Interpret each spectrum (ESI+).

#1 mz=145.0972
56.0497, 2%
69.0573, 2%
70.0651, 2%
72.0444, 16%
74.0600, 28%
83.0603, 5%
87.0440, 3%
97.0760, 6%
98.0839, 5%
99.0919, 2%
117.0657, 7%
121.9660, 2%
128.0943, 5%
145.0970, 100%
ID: Composition C6H13N2O2+; not identified further. Elutes at 0.2 min.
Assigned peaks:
  m/z 56.0497 C3H6N+ loss of C3H7NO2
  m/z 70.0651 C4H8N+ loss of C2H5NO2
  m/z 72.0444 C3H6NO+ loss of C3H7NO
  m/z 74.0600 C3H8NO+ loss of C3H5NO
  m/z 83.0603 C4H7N2+ loss of C2H6O2
  m/z 87.0440 C4H7O2+ loss of C2H6N2
  m/z 97.0760 C5H9N2+ loss of CH4O2
  m/z 99.0919 C5H11N2+ loss of CH2O2
  m/z 117.0657 C4H9N2O2+ loss of C2H4
  m/z 145.0970 C6H13N2O2+ (precursor)

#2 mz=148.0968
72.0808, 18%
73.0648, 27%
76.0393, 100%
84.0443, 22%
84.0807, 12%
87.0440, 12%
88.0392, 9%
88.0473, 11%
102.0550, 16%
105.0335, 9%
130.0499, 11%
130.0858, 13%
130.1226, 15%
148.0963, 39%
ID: Composition C6H14NO3+; not identified further. Class: Carboxylic acids and derivatives. Elutes at 0.3 min.
Assigned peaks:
  m/z 72.0808 C4H10N+ loss of C2H4O3
  m/z 73.0648 C4H9O+ loss of C2H5NO2
  m/z 76.0393 C2H6NO2+ loss of C4H8O
  m/z 84.0443 C4H6NO+ loss of C2H8O2
  m/z 84.0807 C5H10N+ loss of CH2O2 + H2O
  m/z 87.0440 C4H7O2+ loss of C2H7NO
  m/z 88.0392 C3H6NO2+ loss of C3H8O
  m/z 102.0550 C4H8NO2+ loss of C2H6O
  m/z 130.0858 C6H12NO2+ loss of H2O
  m/z 148.0963 C6H14NO3+ (precursor)

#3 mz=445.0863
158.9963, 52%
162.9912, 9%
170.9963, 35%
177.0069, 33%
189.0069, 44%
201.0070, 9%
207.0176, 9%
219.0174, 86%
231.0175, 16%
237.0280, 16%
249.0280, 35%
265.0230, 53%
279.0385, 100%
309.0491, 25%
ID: No annotation. Elutes at 0.3 min.

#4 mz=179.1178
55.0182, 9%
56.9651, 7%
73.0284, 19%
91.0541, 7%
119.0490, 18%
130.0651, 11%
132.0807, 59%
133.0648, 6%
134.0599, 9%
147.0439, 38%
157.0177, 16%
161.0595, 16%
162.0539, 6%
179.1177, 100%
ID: Composition C10H15N2O+; not identified further. Elutes at 0.5 min.
Assigned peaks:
  m/z 55.0182 C3H3O+ loss of C7H12N2
  m/z 91.0541 C7H7+ loss of C3H8N2O
  m/z 119.0490 C8H7O+ loss of C2H8N2
  m/z 130.0651 C9H8N+ loss of CH7NO
  m/z 132.0807 C9H10N+ loss of CH5NO
  m/z 133.0648 C9H9O+ loss of CH6N2
  m/z 134.0599 C8H8NO+ loss of C2H7N
  m/z 179.1177 C10H15N2O+ (precursor)

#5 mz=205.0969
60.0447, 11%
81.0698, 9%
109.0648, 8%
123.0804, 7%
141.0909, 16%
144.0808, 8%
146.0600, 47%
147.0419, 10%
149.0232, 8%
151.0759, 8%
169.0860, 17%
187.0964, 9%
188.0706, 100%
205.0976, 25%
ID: Ion C11H13N2O2+, likely [M+H]+ of C11H12N2O2; structure open. Elutes at 0.7 min.
Assigned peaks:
  m/z 60.0447 C2H6NO+ loss of C9H7NO
  m/z 81.0698 C6H9+ loss of C5H4N2O2
  m/z 109.0648 C7H9O+ loss of C4H4N2O
  m/z 123.0804 C8H11O+ loss of C3H2N2O
  m/z 144.0808 C10H10N+ loss of CH3NO2
  m/z 146.0600 C9H8NO+ loss of C2H5NO
  m/z 151.0759 C9H11O2+ loss of C2H2N2
  m/z 188.0706 C11H10NO2+ loss of NH3
  m/z 205.0976 C11H13N2O2+ (precursor)
Structure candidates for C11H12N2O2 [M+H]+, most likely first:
  2-(1H-indol-3-ylmethylamino)acetic acid, O=C(O)CNCc1c[nH]c2ccccc12 0.22
  Tryptophan, NC(Cc1c[nH]c2ccccc12)C(=O)O 0.08
  not listed 0.70

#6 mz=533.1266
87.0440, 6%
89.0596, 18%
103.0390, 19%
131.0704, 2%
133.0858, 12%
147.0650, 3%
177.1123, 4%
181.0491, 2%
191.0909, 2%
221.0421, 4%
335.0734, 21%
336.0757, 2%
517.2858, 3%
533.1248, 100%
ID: Ion C23H26NaO13+, likely [M+Na]+ of C23H26O13; structure open. Class: Tannins. Elutes at 3.1 min.
Assigned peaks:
  m/z 87.0440 C4H7O2+
  m/z 89.0596 C4H9O2+
  m/z 103.0390 C4H7O3+
  m/z 131.0704 C6H11O3+
  m/z 133.0858 C6H13O3+
  m/z 147.0650 C6H11O4+
  m/z 177.1123 C8H17O4+
  m/z 181.0491 C9H9O4+
  m/z 191.0909 C8H15O5+
  m/z 221.0421 C9H10NaO5+
  m/z 335.0734 C14H16NaO8+ loss of C9H10O5
  m/z 533.1248 C23H26NaO13+ (precursor)
Structure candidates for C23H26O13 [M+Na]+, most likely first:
  COc1cc(C(=O)OCC2OC(Oc3c(OC)cc(C(=O)O)cc3OC)C(O)C(O)C2O)ccc1O (in silico) 0.07
  COc1cc(C(=O)O)ccc1OC1OC(COC(=O)c2cc(OC)c(O)c(OC)c2)C(O)C(O)C1O 0.05
  COc1cc(C(=O)OCC2OC(OC(=O)c3cc(OC)c(O)c(OC)c3)C(O)C(O)C2O)ccc1O (in silico) 0.05
  not listed 0.83

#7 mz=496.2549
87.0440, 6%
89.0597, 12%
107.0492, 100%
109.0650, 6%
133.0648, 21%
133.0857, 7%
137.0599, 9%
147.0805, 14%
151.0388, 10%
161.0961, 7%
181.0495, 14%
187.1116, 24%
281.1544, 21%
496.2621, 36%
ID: Ion C25H38NO9+, likely [M+NH4]+ of C25H34O9; structure open. Elutes at 3.6 min.
Assigned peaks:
  m/z 87.0440 C4H7O2+
  m/z 89.0597 C4H9O2+
  m/z 107.0492 C7H7O+
  m/z 109.0650 C7H9O+
  m/z 133.0648 C9H9O+
  m/z 133.0857 C6H13O3+
  m/z 137.0599 C8H9O2+
  m/z 147.0805 C10H11O+
  m/z 151.0388 C8H7O3+
  m/z 161.0961 C11H13O+
  m/z 181.0495 C9H9O4+
  m/z 187.1116 C13H15O+
Structure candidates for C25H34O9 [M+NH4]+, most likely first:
  OCC1OC(OC(CCc2ccc(O)cc2)CC(O)CCc2ccc(O)cc2)C(O)C(O)C1O 0.52
  OCC1OC(OC(CCc2ccc(O)cc2)C(O)CCCc2ccc(O)cc2)C(O)C(O)C1O 0.06
  not listed 0.42

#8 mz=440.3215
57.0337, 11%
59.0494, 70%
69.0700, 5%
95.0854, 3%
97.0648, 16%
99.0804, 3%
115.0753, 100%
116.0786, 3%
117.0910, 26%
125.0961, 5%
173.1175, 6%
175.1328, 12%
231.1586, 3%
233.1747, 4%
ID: Ion C21H46NO8+, likely [M+NH4]+ of C21H42O8; structure open. Class: Organooxygen compounds. Elutes at 4.6 min.
Assigned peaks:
  m/z 57.0337 C3H5O+
  m/z 59.0494 C3H7O+
  m/z 69.0700 C5H9+
  m/z 97.0648 C6H9O+
  m/z 115.0753 C6H11O2+
  m/z 117.0910 C6H13O2+
  m/z 125.0961 C8H13O+
  m/z 173.1175 C9H17O3+
  m/z 175.1328 C9H19O3+
Structure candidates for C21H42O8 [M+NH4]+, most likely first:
  CC(O)COC(C)COC(C)COC(C)COC(C)COC(C)COCC1CO1 (in silico) 0.10
  CC(=O)COC(C)COC(C)COC(C)COC(C)COC(C)COC(C)CO (in silico) 0.03
  not listed 0.87

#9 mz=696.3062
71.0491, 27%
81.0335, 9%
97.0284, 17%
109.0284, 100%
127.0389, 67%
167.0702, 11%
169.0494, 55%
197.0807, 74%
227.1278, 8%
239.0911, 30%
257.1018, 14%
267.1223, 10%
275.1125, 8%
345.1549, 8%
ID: Ion C30H50NO17+, likely [M+NH4]+ of C30H46O17; structure open. Elutes at 5.6 min.
Assigned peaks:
  m/z 71.0491 C4H7O+
  m/z 81.0335 C5H5O+
  m/z 97.0284 C5H5O2+
  m/z 109.0284 C6H5O2+
  m/z 127.0389 C6H7O3+
  m/z 167.0702 C9H11O3+
  m/z 169.0494 C8H9O4+
  m/z 197.0807 C10H13O4+
  m/z 227.1278 C12H19O4+
  m/z 239.0911 C12H15O5+
  m/z 257.1018 C12H17O6+
  m/z 267.1223 C14H19O5+
  m/z 275.1125 C12H19O7+
  m/z 345.1549 C16H25O8+

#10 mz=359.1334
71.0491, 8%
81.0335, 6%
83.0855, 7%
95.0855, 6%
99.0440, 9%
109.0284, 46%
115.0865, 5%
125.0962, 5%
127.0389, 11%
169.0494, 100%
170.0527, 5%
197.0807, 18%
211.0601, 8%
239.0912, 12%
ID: Ion formula probably C16H23O9+. Elutes at 5.7 min.
Assigned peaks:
  m/z 71.0491 C4H7O+
  m/z 81.0335 C5H5O+
  m/z 83.0855 C6H11+
  m/z 95.0855 C7H11+
  m/z 99.0440 C5H7O2+
  m/z 109.0284 C6H5O2+
  m/z 125.0962 C8H13O+
  m/z 127.0389 C6H7O3+
  m/z 169.0494 C8H9O4+ loss of C8H14O5
  m/z 197.0807 C10H13O4+ loss of C6H10O5
  m/z 211.0601 C10H11O5+ loss of C6H12O4
  m/z 239.0912 C12H15O5+ loss of C4H8O4

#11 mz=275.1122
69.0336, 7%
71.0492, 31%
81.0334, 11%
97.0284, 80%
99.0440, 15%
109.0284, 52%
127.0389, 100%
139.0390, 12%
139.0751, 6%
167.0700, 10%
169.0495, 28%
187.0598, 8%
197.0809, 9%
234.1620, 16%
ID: Composition C12H19O7+; not identified further. Elutes at 5.8 min.
Assigned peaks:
  m/z 69.0336 C4H5O+
  m/z 71.0492 C4H7O+
  m/z 81.0334 C5H5O+ loss of C7H14O6
  m/z 97.0284 C5H5O2+ loss of C7H14O5
  m/z 99.0440 C5H7O2+ loss of C7H12O5
  m/z 109.0284 C6H5O2+ loss of C6H14O5
  m/z 127.0389 C6H7O3+ loss of C6H12O4
  m/z 139.0390 C7H7O3+ loss of C5H12O4
  m/z 139.0751 C8H11O2+ loss of C4H8O5
  m/z 167.0700 C9H11O3+ loss of C3H8O4
  m/z 169.0495 C8H9O4+ loss of C4H10O3
  m/z 187.0598 C8H11O5+ loss of C4H8O2
  m/z 197.0809 C10H13O4+ loss of C2H6O3

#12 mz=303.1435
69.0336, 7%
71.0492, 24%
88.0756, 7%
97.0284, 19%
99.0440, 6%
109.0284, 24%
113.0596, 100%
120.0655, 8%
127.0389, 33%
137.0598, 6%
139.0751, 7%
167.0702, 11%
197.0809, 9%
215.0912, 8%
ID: Composition C14H23O7+; not identified further. Elutes at 5.9 min.
Assigned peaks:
  m/z 69.0336 C4H5O+
  m/z 71.0492 C4H7O+
  m/z 97.0284 C5H5O2+
  m/z 99.0440 C5H7O2+
  m/z 109.0284 C6H5O2+ loss of C8H18O5
  m/z 113.0596 C6H9O2+ loss of C8H14O5
  m/z 127.0389 C6H7O3+ loss of C8H16O4
  m/z 137.0598 C8H9O2+ loss of C6H14O5
  m/z 139.0751 C8H11O2+ loss of C6H12O5
  m/z 167.0702 C9H11O3+ loss of C5H12O4
  m/z 197.0809 C10H13O4+ loss of C4H10O3
  m/z 215.0912 C10H15O5+ loss of C4H8O2

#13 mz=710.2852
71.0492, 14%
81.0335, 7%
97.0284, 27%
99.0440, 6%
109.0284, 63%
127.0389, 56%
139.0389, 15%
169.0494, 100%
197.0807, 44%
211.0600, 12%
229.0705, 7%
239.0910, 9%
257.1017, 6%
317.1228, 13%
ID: Ion C30H48NO18+, likely [M+NH4]+ of C30H44O18; structure open. Elutes at 5.9 min.
Assigned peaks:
  m/z 71.0492 C4H7O+
  m/z 81.0335 C5H5O+
  m/z 97.0284 C5H5O2+
  m/z 99.0440 C5H7O2+
  m/z 109.0284 C6H5O2+
  m/z 127.0389 C6H7O3+
  m/z 139.0389 C7H7O3+
  m/z 169.0494 C8H9O4+
  m/z 197.0807 C10H13O4+
  m/z 211.0600 C10H11O5+
  m/z 229.0705 C10H13O6+
  m/z 239.0910 C12H15O5+
  m/z 257.1017 C12H17O6+
  m/z 317.1228 C14H21O8+

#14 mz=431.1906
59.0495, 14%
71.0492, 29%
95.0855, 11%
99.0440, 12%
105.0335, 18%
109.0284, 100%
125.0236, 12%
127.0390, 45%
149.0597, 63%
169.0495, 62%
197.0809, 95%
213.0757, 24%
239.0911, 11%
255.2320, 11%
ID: Ion formula probably C20H31O10+. Elutes at 6.0 min.
Assigned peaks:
  m/z 59.0495 C3H7O+
  m/z 71.0492 C4H7O+
  m/z 95.0855 C7H11+
  m/z 99.0440 C5H7O2+
  m/z 105.0335 C7H5O+
  m/z 109.0284 C6H5O2+
  m/z 125.0236 C6H5O3+
  m/z 127.0390 C6H7O3+
  m/z 149.0597 C9H9O2+
  m/z 169.0495 C8H9O4+
  m/z 197.0809 C10H13O4+
  m/z 213.0757 C10H13O5+
  m/z 239.0911 C12H15O5+ loss of C8H16O5

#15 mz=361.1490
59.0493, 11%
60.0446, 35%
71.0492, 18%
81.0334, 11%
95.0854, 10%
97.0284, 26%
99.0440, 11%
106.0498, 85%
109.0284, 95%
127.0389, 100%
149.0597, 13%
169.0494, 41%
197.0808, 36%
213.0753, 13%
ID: Ion C16H25O9+, likely [M+H]+ of C16H24O9; structure open. Elutes at 6.1 min.
Assigned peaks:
  m/z 59.0493 C3H7O+
  m/z 71.0492 C4H7O+
  m/z 81.0334 C5H5O+
  m/z 95.0854 C7H11+
  m/z 97.0284 C5H5O2+
  m/z 99.0440 C5H7O2+
  m/z 109.0284 C6H5O2+
  m/z 127.0389 C6H7O3+
  m/z 149.0597 C9H9O2+
  m/z 169.0494 C8H9O4+ loss of C8H16O5
  m/z 197.0808 C10H13O4+ loss of C6H12O5
  m/z 213.0753 C10H13O5+ loss of C6H12O4

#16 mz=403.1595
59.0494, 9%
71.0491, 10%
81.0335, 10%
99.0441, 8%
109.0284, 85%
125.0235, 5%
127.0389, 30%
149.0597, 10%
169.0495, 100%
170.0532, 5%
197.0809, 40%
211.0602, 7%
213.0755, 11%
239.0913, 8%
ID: Ion C18H27O10+, likely [M+H]+ of C18H26O10; structure open. Class: Carboxylic acids and derivatives. Elutes at 6.1 min.
Assigned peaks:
  m/z 59.0494 C3H7O+
  m/z 71.0491 C4H7O+
  m/z 81.0335 C5H5O+
  m/z 99.0441 C5H7O2+
  m/z 109.0284 C6H5O2+
  m/z 125.0235 C6H5O3+
  m/z 127.0389 C6H7O3+
  m/z 149.0597 C9H9O2+
  m/z 169.0495 C8H9O4+
  m/z 197.0809 C10H13O4+
  m/z 211.0602 C10H11O5+ loss of C8H16O5
  m/z 213.0755 C10H13O5+ loss of C8H14O5
  m/z 239.0913 C12H15O5+ loss of C6H12O5

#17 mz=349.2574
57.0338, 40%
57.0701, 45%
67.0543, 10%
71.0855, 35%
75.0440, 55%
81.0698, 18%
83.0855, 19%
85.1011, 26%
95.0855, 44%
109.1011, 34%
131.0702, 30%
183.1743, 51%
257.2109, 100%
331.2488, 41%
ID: Ion C18H37O6+, likely [M+H]+ of C18H36O6; structure open. Class: Glycerolipids. Elutes at 6.1 min.
Assigned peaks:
  m/z 57.0338 C3H5O+
  m/z 57.0701 C4H9+
  m/z 67.0543 C5H7+
  m/z 71.0855 C5H11+
  m/z 75.0440 C3H7O2+
  m/z 81.0698 C6H9+
  m/z 83.0855 C6H11+
  m/z 85.1011 C6H13+
  m/z 95.0855 C7H11+
  m/z 109.1011 C8H13+
  m/z 131.0702 C6H11O3+
  m/z 183.1743 C12H23O+ loss of C6H14O5
  m/z 257.2109 C15H29O3+ loss of C3H8O3
  m/z 331.2488 C18H35O5+ loss of H2O
Structure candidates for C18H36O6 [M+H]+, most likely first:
  [3-(2,3-dihydroxypropoxy)-2-hydroxypropyl] dodecanoate, CCCCCCCCCCCC(=O)OCC(O)COCC(O)CO 0.21
  CCCCCCCCCCCC(=O)OCC(O)COC(CO)CO 0.18
  [2-(2,3-dihydroxypropoxy)-3-hydroxypropyl] dodecanoate, CCCCCCCCCCCC(=O)OCC(CO)OCC(O)CO 0.06
  not listed 0.55

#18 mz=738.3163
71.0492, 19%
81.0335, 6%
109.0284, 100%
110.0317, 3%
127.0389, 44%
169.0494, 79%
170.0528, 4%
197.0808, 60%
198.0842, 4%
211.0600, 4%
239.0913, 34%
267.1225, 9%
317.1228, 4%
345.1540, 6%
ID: Ion C32H52NO18+, likely [M+NH4]+ of C32H48O18; structure open. Elutes at 6.2 min.
Assigned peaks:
  m/z 71.0492 C4H7O+
  m/z 81.0335 C5H5O+
  m/z 109.0284 C6H5O2+
  m/z 127.0389 C6H7O3+
  m/z 169.0494 C8H9O4+
  m/z 197.0808 C10H13O4+
  m/z 239.0913 C12H15O5+
  m/z 267.1225 C14H19O5+
  m/z 317.1228 C14H21O8+
  m/z 345.1540 C16H25O8+

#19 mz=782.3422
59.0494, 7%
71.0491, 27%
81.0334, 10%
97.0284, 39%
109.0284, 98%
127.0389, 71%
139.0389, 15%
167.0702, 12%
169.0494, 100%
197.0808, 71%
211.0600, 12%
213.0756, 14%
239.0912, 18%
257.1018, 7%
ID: Ion C34H56NO19+, likely [M+NH4]+ of C34H52O19; structure open. Elutes at 6.2 min.
Assigned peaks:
  m/z 59.0494 C3H7O+
  m/z 71.0491 C4H7O+
  m/z 81.0334 C5H5O+
  m/z 97.0284 C5H5O2+
  m/z 109.0284 C6H5O2+
  m/z 127.0389 C6H7O3+
  m/z 139.0389 C7H7O3+
  m/z 167.0702 C9H11O3+
  m/z 169.0494 C8H9O4+
  m/z 197.0808 C10H13O4+
  m/z 211.0600 C10H11O5+
  m/z 213.0756 C10H13O5+
  m/z 239.0912 C12H15O5+
  m/z 257.1018 C12H17O6+

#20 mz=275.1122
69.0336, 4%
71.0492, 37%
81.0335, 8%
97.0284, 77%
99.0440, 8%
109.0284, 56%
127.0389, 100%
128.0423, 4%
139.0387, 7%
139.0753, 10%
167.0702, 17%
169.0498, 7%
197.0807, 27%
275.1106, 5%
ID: Composition C12H19O7+; not identified further. Elutes at 6.3 min.
Assigned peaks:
  m/z 69.0336 C4H5O+
  m/z 71.0492 C4H7O+
  m/z 81.0335 C5H5O+ loss of C7H14O6
  m/z 97.0284 C5H5O2+ loss of C7H14O5
  m/z 99.0440 C5H7O2+ loss of C7H12O5
  m/z 109.0284 C6H5O2+ loss of C6H14O5
  m/z 127.0389 C6H7O3+ loss of C6H12O4
  m/z 139.0387 C7H7O3+ loss of C5H12O4
  m/z 139.0753 C8H11O2+ loss of C4H8O5
  m/z 167.0702 C9H11O3+ loss of C3H8O4
  m/z 169.0498 C8H9O4+ loss of C4H10O3
  m/z 197.0807 C10H13O4+ loss of C2H6O3
  m/z 275.1106 C12H19O7+ (precursor)

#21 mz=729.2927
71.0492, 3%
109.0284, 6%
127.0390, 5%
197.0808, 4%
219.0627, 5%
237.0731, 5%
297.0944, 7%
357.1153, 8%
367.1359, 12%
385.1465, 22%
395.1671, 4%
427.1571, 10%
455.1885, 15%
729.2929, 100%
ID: Ion C32H50NaO17+, likely [M+Na]+ of C32H50O17; structure open. Elutes at 6.3 min.
Assigned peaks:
  m/z 71.0492 C4H7O+
  m/z 109.0284 C6H5O2+
  m/z 127.0390 C6H7O3+
  m/z 197.0808 C10H13O4+
  m/z 219.0627 C10H12NaO4+
  m/z 237.0731 C10H14NaO5+
  m/z 297.0944 C12H18NaO7+
  m/z 357.1153 C14H22NaO9+
  m/z 367.1359 C16H24NaO8+
  m/z 385.1465 C16H26NaO9+
  m/z 395.1671 C18H28NaO8+
  m/z 427.1571 C18H28NaO10+
  m/z 455.1885 C20H32NaO10+
  m/z 729.2929 C32H50NaO17+ (precursor)

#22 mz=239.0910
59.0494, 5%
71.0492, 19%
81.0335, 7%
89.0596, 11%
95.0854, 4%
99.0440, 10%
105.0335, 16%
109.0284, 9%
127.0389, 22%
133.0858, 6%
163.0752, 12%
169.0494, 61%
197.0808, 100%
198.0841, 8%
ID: Ion C12H15O5+, likely [M+H]+ of C12H14O5; structure open. Elutes at 6.4 min.
Assigned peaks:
  m/z 59.0494 C3H7O+ loss of C9H8O4
  m/z 71.0492 C4H7O+ loss of C8H8O4
  m/z 81.0335 C5H5O+ loss of C7H10O4
  m/z 89.0596 C4H9O2+ loss of C8H6O3
  m/z 95.0854 C7H11+ loss of C5H4O5
  m/z 99.0440 C5H7O2+ loss of C7H8O3
  m/z 105.0335 C7H5O+ loss of C5H10O4
  m/z 109.0284 C6H5O2+ loss of C6H10O3
  m/z 127.0389 C6H7O3+ loss of C6H8O2
  m/z 163.0752 C10H11O2+ loss of C2H4O3
  m/z 169.0494 C8H9O4+ loss of C4H6O
  m/z 197.0808 C10H13O4+ loss of C2H2O

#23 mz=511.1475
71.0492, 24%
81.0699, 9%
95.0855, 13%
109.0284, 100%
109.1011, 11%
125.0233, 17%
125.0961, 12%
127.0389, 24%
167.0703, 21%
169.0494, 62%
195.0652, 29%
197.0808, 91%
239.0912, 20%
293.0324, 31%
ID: Precursor ion composition C20H31O13S+; no structure assigned. Elutes at 6.4 min.
Assigned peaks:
  m/z 71.0492 C4H7O+
  m/z 81.0699 C6H9+
  m/z 95.0855 C7H11+
  m/z 109.0284 C6H5O2+
  m/z 109.1011 C8H13+
  m/z 125.0233 C6H5O3+
  m/z 125.0961 C8H13O+
  m/z 127.0389 C6H7O3+
  m/z 167.0703 C9H11O3+
  m/z 169.0494 C8H9O4+
  m/z 195.0652 C10H11O4+
  m/z 197.0808 C10H13O4+
  m/z 239.0912 C12H15O5+
  m/z 293.0324 C10H13O8S+

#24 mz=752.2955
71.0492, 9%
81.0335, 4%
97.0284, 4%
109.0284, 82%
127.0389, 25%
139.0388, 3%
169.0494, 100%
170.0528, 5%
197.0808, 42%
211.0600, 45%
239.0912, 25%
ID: Ion C32H50NO19+, likely [M+NH4]+ of C32H46O19; structure open. Elutes at 6.4 min.
Assigned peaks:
  m/z 71.0492 C4H7O+
  m/z 81.0335 C5H5O+
  m/z 97.0284 C5H5O2+
  m/z 109.0284 C6H5O2+
  m/z 127.0389 C6H7O3+
  m/z 169.0494 C8H9O4+
  m/z 197.0808 C10H13O4+
  m/z 211.0600 C10H11O5+
  m/z 239.0912 C12H15O5+
Structure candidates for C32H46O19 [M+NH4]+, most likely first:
  CC(=O)OCC1OC(OC2(COC(C)=O)OC(COC(C)=O)C(OC(C)=O)C2OC(=O)C(C)C)C(OC(=O)C(C)C)C(OC(C)=O)C1OC(C)=O 0.10
  CC(=O)OC1C(COC(=O)C(C)C)OC(OC2OC(COC(=O)C(C)C)C(OC(C)=O)C(OC(C)=O)C2OC(C)=O)C(OC(C)=O)C1OC(C)=O 0.06
  not listed 0.84

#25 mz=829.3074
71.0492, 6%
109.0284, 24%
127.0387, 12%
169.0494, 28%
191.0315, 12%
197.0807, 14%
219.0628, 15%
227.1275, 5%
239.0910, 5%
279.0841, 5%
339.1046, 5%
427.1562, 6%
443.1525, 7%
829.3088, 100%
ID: Ion C36H54NaO20+, likely [M+Na]+ of C36H54O20; structure open. Elutes at 6.5 min.
Assigned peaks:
  m/z 71.0492 C4H7O+
  m/z 109.0284 C6H5O2+
  m/z 127.0387 C6H7O3+
  m/z 169.0494 C8H9O4+
  m/z 191.0315 C8H8NaO4+
  m/z 197.0807 C10H13O4+
  m/z 219.0628 C10H12NaO4+
  m/z 227.1275 C12H19O4+
  m/z 239.0910 C12H15O5+
  m/z 279.0841 C12H16NaO6+
  m/z 339.1046 C14H20NaO8+
  m/z 427.1562 C18H28NaO10+
  m/z 443.1525 C18H28NaO11+
  m/z 829.3088 C36H54NaO20+ (precursor)

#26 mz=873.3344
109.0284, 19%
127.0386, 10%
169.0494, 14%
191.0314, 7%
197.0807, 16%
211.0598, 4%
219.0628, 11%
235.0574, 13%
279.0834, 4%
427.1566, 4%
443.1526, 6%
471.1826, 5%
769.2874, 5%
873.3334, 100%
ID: Ion C38H58NaO21+, likely [M+Na]+ of C38H58O21; structure open. Elutes at 6.5 min.
Assigned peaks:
  m/z 109.0284 C6H5O2+
  m/z 127.0386 C6H7O3+
  m/z 169.0494 C8H9O4+
  m/z 191.0314 C8H8NaO4+
  m/z 197.0807 C10H13O4+
  m/z 211.0598 C10H11O5+
  m/z 219.0628 C10H12NaO4+
  m/z 235.0574 C10H12NaO5+
  m/z 279.0834 C12H16NaO6+
  m/z 427.1566 C18H28NaO10+
  m/z 443.1526 C18H28NaO11+
  m/z 471.1826 C20H32NaO11+
  m/z 769.2874 C34H50NaO18+ loss of C4H8O3
  m/z 873.3334 C38H58NaO21+ (precursor)

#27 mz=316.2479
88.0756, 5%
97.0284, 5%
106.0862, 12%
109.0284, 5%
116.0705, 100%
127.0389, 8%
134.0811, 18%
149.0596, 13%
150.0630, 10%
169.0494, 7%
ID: Composition C17H34NO4+; not identified further. Class: Fatty Acyls. Elutes at 6.5 min.
Assigned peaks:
  m/z 88.0756 C4H10NO+
  m/z 97.0284 C5H5O2+
  m/z 106.0862 C4H12NO2+
  m/z 109.0284 C6H5O2+
  m/z 116.0705 C5H10NO2+
  m/z 127.0389 C6H7O3+ loss of C11H27NO
  m/z 134.0811 C5H12NO3+ loss of C12H22O
  m/z 149.0596 C9H9O2+ loss of C8H25NO2

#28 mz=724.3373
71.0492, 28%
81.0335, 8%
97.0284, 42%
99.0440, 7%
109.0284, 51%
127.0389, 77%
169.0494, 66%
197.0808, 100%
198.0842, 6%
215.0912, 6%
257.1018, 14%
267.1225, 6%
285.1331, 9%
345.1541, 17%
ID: Ion C32H54NO17+, likely [M+NH4]+ of C32H50O17; structure open. Elutes at 6.5 min.
Assigned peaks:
  m/z 71.0492 C4H7O+
  m/z 81.0335 C5H5O+
  m/z 97.0284 C5H5O2+
  m/z 99.0440 C5H7O2+
  m/z 109.0284 C6H5O2+
  m/z 127.0389 C6H7O3+
  m/z 169.0494 C8H9O4+
  m/z 197.0808 C10H13O4+
  m/z 215.0912 C10H15O5+
  m/z 257.1018 C12H17O6+
  m/z 267.1225 C14H19O5+
  m/z 285.1331 C14H21O6+
  m/z 345.1541 C16H25O8+

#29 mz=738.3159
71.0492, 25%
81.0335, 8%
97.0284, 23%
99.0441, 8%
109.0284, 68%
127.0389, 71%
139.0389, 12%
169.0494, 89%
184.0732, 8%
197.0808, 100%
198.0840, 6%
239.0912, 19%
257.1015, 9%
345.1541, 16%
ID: Ion C32H52NO18+, likely [M+NH4]+ of C32H48O18; structure open. Elutes at 6.5 min.
Assigned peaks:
  m/z 71.0492 C4H7O+
  m/z 81.0335 C5H5O+
  m/z 97.0284 C5H5O2+
  m/z 99.0441 C5H7O2+
  m/z 109.0284 C6H5O2+
  m/z 127.0389 C6H7O3+
  m/z 139.0389 C7H7O3+
  m/z 169.0494 C8H9O4+
  m/z 197.0808 C10H13O4+
  m/z 239.0912 C12H15O5+
  m/z 257.1015 C12H17O6+
  m/z 345.1541 C16H25O8+

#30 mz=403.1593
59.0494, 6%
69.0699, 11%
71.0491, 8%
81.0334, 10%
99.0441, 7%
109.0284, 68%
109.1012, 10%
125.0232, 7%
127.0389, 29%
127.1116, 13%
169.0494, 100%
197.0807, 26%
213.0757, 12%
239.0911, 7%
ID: Ion C18H27O10+, likely [M+H]+ of C18H26O10; structure open. Class: Carboxylic acids and derivatives. Elutes at 6.5 min.
Assigned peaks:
  m/z 59.0494 C3H7O+
  m/z 69.0699 C5H9+
  m/z 71.0491 C4H7O+
  m/z 81.0334 C5H5O+
  m/z 99.0441 C5H7O2+
  m/z 109.0284 C6H5O2+
  m/z 109.1012 C8H13+
  m/z 125.0232 C6H5O3+
  m/z 127.0389 C6H7O3+
  m/z 127.1116 C8H15O+
  m/z 169.0494 C8H9O4+
  m/z 197.0807 C10H13O4+
  m/z 213.0757 C10H13O5+ loss of C8H14O5
  m/z 239.0911 C12H15O5+ loss of C6H12O5

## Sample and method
Source given for the study: built environment
Mass spectrometer: Q Exactive
Preparation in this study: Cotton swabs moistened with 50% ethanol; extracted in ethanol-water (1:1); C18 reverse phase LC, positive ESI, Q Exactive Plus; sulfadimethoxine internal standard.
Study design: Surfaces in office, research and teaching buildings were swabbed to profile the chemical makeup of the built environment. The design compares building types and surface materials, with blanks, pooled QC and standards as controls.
Material: metal surface swab
Setting: office building
Method: C18 positive ESI Q Exactive Plus
Surface location: flag
Extract: 50% ethanol
Project: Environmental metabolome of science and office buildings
